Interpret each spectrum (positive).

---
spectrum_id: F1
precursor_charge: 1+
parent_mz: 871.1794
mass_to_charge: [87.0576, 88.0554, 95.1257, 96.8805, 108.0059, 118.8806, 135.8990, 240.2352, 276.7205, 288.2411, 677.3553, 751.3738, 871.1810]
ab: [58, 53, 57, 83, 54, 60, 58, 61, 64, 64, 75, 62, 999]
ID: Not annotated. Observed at 13.7 min.

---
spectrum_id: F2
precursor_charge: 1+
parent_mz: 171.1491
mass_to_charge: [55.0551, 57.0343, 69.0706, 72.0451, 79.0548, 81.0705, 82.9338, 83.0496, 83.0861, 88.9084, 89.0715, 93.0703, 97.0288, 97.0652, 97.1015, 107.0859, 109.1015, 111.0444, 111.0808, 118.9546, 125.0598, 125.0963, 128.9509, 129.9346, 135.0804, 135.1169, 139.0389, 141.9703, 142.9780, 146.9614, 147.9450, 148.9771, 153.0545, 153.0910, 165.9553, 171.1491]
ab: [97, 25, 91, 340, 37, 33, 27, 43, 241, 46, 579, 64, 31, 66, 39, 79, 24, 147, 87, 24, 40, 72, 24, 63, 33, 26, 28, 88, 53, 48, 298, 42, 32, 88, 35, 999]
label: ["C4H7+", "C3H5O+", "C5H9+", "C3H6NO+ (loss of C6H13N)", "C6H7+ (loss of C3H12N2O)", "C6H9+ (loss of C3H10N2O)", null, "C5H7O+ (loss of C4H12N2)", "C6H11+ (loss of C3H8N2O)", null, "C3H9N2O+ (loss of C6H10)", "C7H9+ (loss of C2H10N2O)", null, "C6H9O+ (loss of C3H10N2)", "C7H13+ (loss of C2H6N2O)", "C8H11+ (loss of CH8N2O)", "C8H13+ (loss of CH6N2O)", null, "C7H11O+ (loss of C2H8N2)", null, null, "C8H13O+ (loss of CH6N2)", null, null, null, null, null, null, null, null, null, null, null, null, null, "C9H19N2O+ precursor"]
ID: C9H19N2O+; most likely C9H18N2O as [M+H]+. No structure assigned. Confidence 0.93. Observed at 15.1 min.

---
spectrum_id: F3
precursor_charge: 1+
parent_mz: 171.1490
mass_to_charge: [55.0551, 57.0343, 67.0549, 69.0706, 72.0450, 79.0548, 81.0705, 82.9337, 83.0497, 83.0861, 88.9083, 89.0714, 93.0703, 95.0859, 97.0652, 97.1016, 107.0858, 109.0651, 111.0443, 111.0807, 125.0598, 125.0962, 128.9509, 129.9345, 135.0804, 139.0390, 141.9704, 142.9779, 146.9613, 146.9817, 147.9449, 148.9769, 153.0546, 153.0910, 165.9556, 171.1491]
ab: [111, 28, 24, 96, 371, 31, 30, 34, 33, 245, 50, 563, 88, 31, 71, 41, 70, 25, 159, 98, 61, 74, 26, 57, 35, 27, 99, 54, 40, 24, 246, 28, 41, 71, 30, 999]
label: ["C4H7+", "C3H5O+", "C5H7+", "C5H9+", "C3H6NO+ (loss of C6H13N)", "C6H7+ (loss of C3H12N2O)", "C6H9+ (loss of C3H10N2O)", null, "C5H7O+ (loss of C4H12N2)", "C6H11+ (loss of C3H8N2O)", null, "C3H9N2O+ (loss of C6H10)", "C7H9+ (loss of C2H10N2O)", "C7H11+ (loss of C2H8N2O)", "C6H9O+ (loss of C3H10N2)", "C7H13+ (loss of C2H6N2O)", "C8H11+ (loss of CH8N2O)", null, null, "C7H11O+ (loss of C2H8N2)", null, "C8H13O+ (loss of CH6N2)", null, null, null, null, null, null, null, null, null, null, null, null, null, "C9H19N2O+ precursor"]
ID: C9H19N2O+; most likely C9H18N2O as [M+H]+. No structure assigned. Confidence 0.91. Observed at 15.2 min.

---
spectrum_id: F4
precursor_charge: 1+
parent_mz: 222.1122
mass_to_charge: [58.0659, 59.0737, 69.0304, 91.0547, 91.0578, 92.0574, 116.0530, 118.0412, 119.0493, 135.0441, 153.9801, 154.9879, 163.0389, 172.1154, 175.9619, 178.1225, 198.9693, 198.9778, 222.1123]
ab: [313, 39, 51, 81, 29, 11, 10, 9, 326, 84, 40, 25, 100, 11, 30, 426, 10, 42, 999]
label: ["C3H8N+", null, null, "C7H7+", null, null, null, null, "C8H7O+", "C8H7O2+ (loss of C4H9NO)", null, null, "C9H7O3+ (loss of C3H9N)", null, null, "C11H16NO+ (loss of CO2)", null, null, "C12H16NO3+ precursor"]
ID: Composition C12H16NO3+; not identified further. Confidence 1.00. Observed at 15.3 min.
Structure candidates for C12H16NO3 [M]+, most likely first: C[N+](C)(C)CC(=O)c1ccc(C(=O)O)cc1 (in silico): 0.09; C[N+](C)(C)C(C(=O)O)C(=O)c1ccccc1 (in silico): 0.07; none of these: 0.84

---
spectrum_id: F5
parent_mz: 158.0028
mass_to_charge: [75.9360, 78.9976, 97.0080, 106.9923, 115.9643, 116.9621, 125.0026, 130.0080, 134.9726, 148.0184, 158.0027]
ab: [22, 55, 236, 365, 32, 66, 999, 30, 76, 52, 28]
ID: No annotation. Observed at 14.2 min.

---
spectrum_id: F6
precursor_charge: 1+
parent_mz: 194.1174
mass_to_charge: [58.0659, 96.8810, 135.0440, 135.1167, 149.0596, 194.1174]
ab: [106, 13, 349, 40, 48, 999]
label: ["C3H8N+", null, "C8H7O2+ (loss of C3H9N)", "C10H15+ (loss of CHNO2)", "C9H9O2+ (loss of C2H7N)", "C11H16NO2+ precursor"]
ID: Composition C11H16NO2+; not identified further. Confidence 1.00. Observed at 13.7 min.
Structure candidates for C11H16NO2 [M]+, most likely first: (4-carboxyphenyl)methyl-trimethylazanium, C[N+](C)(C)Cc1ccc(C(=O)O)cc1: 0.30; none of these: 0.70

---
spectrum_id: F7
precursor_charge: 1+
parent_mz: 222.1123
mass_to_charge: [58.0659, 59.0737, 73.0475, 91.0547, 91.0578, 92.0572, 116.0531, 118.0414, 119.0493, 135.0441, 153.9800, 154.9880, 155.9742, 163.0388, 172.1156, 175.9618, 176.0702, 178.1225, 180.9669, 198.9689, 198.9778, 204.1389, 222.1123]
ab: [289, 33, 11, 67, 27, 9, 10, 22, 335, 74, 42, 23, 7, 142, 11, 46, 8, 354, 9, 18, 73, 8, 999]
label: ["C3H8N+", null, null, "C7H7+", null, null, null, null, "C8H7O+", "C8H7O2+ (loss of C4H9NO)", null, null, null, "C9H7O3+ (loss of C3H9N)", null, null, null, "C11H16NO+ (loss of CO2)", null, null, null, null, "C12H16NO3+ precursor"]
ID: Composition C12H16NO3+; not identified further. Confidence 1.00. Observed at 15.2 min.
Structure candidates for C12H16NO3 [M]+, most likely first: C[N+](C)(C)CC(=O)c1ccc(C(=O)O)cc1 (in silico): 0.09; C[N+](C)(C)C(C(=O)O)C(=O)c1ccccc1 (in silico): 0.07; none of these: 0.84

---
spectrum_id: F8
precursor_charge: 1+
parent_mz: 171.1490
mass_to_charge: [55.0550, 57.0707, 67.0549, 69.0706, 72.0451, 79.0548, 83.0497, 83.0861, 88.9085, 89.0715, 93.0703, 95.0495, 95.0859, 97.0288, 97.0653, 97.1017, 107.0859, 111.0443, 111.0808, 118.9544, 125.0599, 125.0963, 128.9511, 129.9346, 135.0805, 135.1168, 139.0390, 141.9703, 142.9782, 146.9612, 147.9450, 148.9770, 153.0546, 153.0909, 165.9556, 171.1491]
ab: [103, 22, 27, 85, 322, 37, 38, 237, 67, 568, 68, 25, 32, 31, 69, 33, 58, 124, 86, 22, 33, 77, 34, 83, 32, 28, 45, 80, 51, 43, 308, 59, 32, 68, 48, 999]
label: ["C4H7+", null, "C5H7+", "C5H9+", "C3H6NO+ (loss of C6H13N)", "C6H7+ (loss of C3H12N2O)", "C5H7O+ (loss of C4H12N2)", "C6H11+ (loss of C3H8N2O)", null, "C3H9N2O+ (loss of C6H10)", "C7H9+ (loss of C2H10N2O)", null, "C7H11+ (loss of C2H8N2O)", null, "C6H9O+ (loss of C3H10N2)", "C7H13+ (loss of C2H6N2O)", "C8H11+ (loss of CH8N2O)", null, "C7H11O+ (loss of C2H8N2)", null, null, "C8H13O+ (loss of CH6N2)", null, null, null, null, null, null, null, null, null, null, null, null, null, "C9H19N2O+ precursor"]
ID: C9H19N2O+; most likely C9H18N2O as [M+H]+. No structure assigned. Confidence 0.93. Observed at 15.0 min.

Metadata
Source given for the study: environmental samples
Material: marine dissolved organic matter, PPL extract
Extract: PPL solid-phase extraction
Method: laboratory 9
Data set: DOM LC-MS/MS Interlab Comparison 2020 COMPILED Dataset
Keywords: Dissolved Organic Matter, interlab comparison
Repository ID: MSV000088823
